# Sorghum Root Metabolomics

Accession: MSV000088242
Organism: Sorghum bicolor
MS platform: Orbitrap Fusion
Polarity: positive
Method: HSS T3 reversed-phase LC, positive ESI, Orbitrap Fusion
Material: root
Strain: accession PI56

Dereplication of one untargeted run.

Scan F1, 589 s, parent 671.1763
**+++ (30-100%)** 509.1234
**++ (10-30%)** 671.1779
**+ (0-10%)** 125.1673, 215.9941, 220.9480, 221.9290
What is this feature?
Not annotated.

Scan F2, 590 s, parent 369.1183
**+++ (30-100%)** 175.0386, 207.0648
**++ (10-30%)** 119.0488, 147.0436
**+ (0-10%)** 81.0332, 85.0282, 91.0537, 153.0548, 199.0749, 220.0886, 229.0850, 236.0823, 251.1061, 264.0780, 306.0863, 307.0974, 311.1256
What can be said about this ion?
Ion formula C17H21O9+; adduct and structure open. Confidence 1.00.
Peak assignments: 229.0850 C14H13O3+ | 207.0648 C11H11O4+ | 175.0386 C10H7O3+ | 147.0436 C9H7O2+ | 119.0488 C8H7O+ | 81.0332 C5H5O+

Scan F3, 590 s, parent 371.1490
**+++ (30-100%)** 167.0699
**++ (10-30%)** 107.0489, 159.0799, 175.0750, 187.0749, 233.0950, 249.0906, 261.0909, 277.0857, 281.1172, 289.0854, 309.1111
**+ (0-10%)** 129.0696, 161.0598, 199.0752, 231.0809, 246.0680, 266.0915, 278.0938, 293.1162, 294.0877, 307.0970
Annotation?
Best ion formula, uncertain: C21H23O6+. Confidence 0.88.
Peak assignments: 309.1111 C19H17O4+ loss of C2H6O2 | 293.1162 C19H17O3+ loss of C2H6O3 | 289.0854 C19H13O3+ loss of C2H10O3 | 281.1172 C18H17O3+ loss of C3H6O3 | 277.0857 C18H13O3+ loss of C3H10O3 | 261.0909 C18H13O2+ | 249.0906 C17H13O2+ | 233.0950 C17H13O+ | 199.0752 C13H11O2+ | 187.0749 C12H11O2+ | 175.0750 C11H11O2+ | 167.0699 C9H11O3+ | 161.0598 C10H9O2+ | 159.0799 C11H11O+ | 129.0696 C10H9+ | 107.0489 C7H7O+

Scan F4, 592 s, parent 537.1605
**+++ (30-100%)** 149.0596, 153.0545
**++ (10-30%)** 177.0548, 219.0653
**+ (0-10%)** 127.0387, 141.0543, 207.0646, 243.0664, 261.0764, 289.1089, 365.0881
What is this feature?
C25H29O13+; most likely C25H28O13 as [M+H]+. No structure assigned. Confidence 0.93.
Peak assignments: 219.0653 C12H11O4+ | 207.0646 C11H11O4+ | 177.0548 C10H9O3+ | 153.0545 C8H9O3+ | 149.0596 C9H9O2+ | 141.0543 C7H9O3+

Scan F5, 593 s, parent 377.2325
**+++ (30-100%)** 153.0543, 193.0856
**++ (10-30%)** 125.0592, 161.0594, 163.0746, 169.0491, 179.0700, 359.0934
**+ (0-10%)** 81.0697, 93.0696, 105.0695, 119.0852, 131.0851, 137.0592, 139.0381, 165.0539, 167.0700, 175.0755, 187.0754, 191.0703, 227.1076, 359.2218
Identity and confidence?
Ion formula C22H33O5+; adduct and structure open. Confidence 0.99.
Peak assignments: 193.0856 C11H13O3+ | 191.0703 C11H11O3+ | 187.0754 C12H11O2+ | 179.0700 C10H11O3+ | 175.0755 C11H11O2+ | 169.0491 C8H9O4+ | 167.0700 C9H11O3+ | 165.0539 C9H9O3+ | 163.0746 C10H11O2+ | 161.0594 C10H9O2+ | 153.0543 C8H9O3+ | 139.0381 C7H7O3+ | 137.0592 C8H9O2+ | 131.0851 C10H11+ | 125.0592 C7H9O2+ | 119.0852 C9H11+ | 105.0695 C8H9+ | 93.0696 C7H9+ | 81.0697 C6H9+

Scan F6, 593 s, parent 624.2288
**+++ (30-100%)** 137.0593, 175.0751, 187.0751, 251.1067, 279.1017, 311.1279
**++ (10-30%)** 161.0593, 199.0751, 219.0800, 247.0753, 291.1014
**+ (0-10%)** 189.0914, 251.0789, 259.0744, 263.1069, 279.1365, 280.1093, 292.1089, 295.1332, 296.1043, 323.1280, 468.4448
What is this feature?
C29H38NO14+; most likely C29H34O14 as [M+NH4]+. No structure assigned. Confidence 0.91.
Peak assignments: 311.1279 C19H19O4+ | 291.1014 C19H15O3+ | 279.1365 C19H19O2+ | 279.1017 C18H15O3+ | 263.1069 C18H15O2+ | 259.0744 C18H11O2+ | 251.1067 C17H15O2+ | 247.0753 C17H11O2+ | 219.0800 C16H11O+ | 199.0751 C13H11O2+ | 187.0751 C12H11O2+ | 175.0751 C11H11O2+ | 161.0593 C10H9O2+ | 137.0593 C8H9O2+
Possible structures for C29H34O14 [M+NH4]+ (probability): 10% COc1cc(C2Oc3c(OC)cc(C=CCOC4OC(COC(=O)CC(=O)O)C(O)C(O)C4O)cc3C2CO)ccc1O (in silico) | 90% none of these

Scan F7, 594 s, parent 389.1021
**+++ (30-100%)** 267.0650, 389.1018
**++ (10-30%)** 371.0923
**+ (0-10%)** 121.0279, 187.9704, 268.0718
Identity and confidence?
Ion formula C23H17O6+; adduct and structure open. Confidence 0.99.
Peak assignments: 389.1018 precursor | 267.0650 C16H11O4+ | 121.0279 C7H5O2+

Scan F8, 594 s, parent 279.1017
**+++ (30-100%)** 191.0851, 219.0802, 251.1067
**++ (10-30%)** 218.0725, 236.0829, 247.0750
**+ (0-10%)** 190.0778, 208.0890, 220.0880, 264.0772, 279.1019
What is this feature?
Ion formula C18H15O3+; adduct and structure open. Confidence 1.00.
Peak assignments: 279.1019 precursor | 251.1067 C17H15O2+ loss of CO | 247.0750 C17H11O2+ loss of CH4O | 236.0829 C16H12O2+• | 219.0802 C16H11O+ loss of C2H4O2 | 218.0725 C16H10O+• | 191.0851 C15H11+ loss of C3H4O3

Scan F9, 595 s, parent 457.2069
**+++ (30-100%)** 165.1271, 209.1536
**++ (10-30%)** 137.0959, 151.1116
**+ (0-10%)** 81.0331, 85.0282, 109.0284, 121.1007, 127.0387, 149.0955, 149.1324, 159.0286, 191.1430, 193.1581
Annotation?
Ion formula C22H33O10+; adduct and structure open. Confidence 0.99.
Peak assignments: 209.1536 C13H21O2+ | 191.1430 C13H19O+ | 165.1271 C11H17O+ | 159.0286 C6H7O5+ | 151.1116 C10H15O+ | 149.1324 C11H17+ | 149.0955 C10H13O+ | 137.0959 C9H13O+ | 127.0387 C6H7O3+ | 121.1007 C9H13+ | 109.0284 C6H5O2+ | 85.0282 C4H5O2+

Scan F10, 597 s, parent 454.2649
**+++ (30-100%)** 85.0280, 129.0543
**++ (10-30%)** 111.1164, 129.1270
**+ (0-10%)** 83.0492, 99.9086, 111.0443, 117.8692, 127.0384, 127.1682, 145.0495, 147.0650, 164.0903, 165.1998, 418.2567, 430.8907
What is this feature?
C20H40NO10+; most likely C20H36O10 as [M+NH4]+. No structure assigned. Confidence 0.98.
Peak assignments: 147.0650 C6H11O4+ | 145.0495 C6H9O4+ | 129.1270 C8H17O+ | 129.0543 C6H9O3+ | 127.0384 C6H7O3+ | 111.1164 C8H15+ | 111.0443 C6H7O2+ | 85.0280 C4H5O2+ | 83.0492 C5H7O+
Possible structures for C20H36O10 [M+NH4]+ (probability): 19% C=CC(CCCCC)OC1OC(COC2OC(C)C(O)C(O)C2O)C(O)C(O)C1O | 81% none of these

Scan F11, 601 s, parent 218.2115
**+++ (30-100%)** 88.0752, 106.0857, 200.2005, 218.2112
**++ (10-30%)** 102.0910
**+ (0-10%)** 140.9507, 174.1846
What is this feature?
Ion formula C12H28NO2+; adduct and structure open. Confidence 1.00.
Peak assignments: 218.2112 precursor | 200.2005 C12H26NO+ loss of H2O | 174.1846 C10H24NO+ loss of C2H4O

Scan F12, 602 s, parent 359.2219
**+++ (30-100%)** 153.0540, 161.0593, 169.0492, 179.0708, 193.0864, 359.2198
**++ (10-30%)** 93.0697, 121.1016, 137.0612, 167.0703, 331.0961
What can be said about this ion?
Ion formula C22H31O4+; adduct and structure open. Confidence 0.99.
Peak assignments: 359.2198 precursor | 179.0708 C10H11O3+ | 169.0492 C8H9O4+ | 167.0703 C9H11O3+ | 161.0593 C10H9O2+ | 153.0540 C8H9O3+ | 121.1016 C9H13+ | 93.0697 C7H9+
Possible structures for C22H30O4 [M+H]+ (probability): 26% sorgoleone, C=CCC=CCC=CCCCCCCCC1=C(O)C(=O)C=C(OC)C1=O | 5% Bolinaquinone, COC1=CC(=O)C(O)=C(CC2(C)CCC3(C)C(C)=CCCC3C2C)C1=O | 4% COC1=CC(=O)C(O)=C(CC=C(C)CCC=C(C)CCC=C(C)C)C1=O | 3% Metachromin a, C=C1C(C)CCCC1(C)CCC(C)=CCC1=C(O)C(=O)C=C(OC)C1=O | 62% none of these
